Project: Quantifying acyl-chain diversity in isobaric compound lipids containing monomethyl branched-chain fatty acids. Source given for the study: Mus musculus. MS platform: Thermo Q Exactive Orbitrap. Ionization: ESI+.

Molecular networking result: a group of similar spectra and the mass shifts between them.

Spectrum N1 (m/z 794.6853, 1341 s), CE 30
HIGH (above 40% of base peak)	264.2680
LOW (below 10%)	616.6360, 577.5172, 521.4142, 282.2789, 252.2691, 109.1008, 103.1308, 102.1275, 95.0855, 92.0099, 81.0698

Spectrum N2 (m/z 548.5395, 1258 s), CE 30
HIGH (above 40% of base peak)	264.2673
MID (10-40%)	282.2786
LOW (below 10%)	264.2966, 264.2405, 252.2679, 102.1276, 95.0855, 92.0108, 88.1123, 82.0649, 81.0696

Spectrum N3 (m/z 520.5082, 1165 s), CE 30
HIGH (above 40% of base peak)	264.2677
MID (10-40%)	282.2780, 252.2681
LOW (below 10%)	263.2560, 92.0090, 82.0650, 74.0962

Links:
N2 vs N3: delta m/z 28.0313, +C2H4
N1 vs N2: delta m/z 246.1458, +C12H22O5

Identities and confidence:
N3: Lipid: Cer 18:1;O2/16:0 (C34H67NO3, [M+H-H2O]+).
N2: Head-group and chain ions give ceramide: Cer 18:1;O2/18:0, C36H71NO3, [M+H-H2O]+.
N1: Ion C48H92NO7+, likely [M+H-H2O]+ of C48H93NO8; structure open.
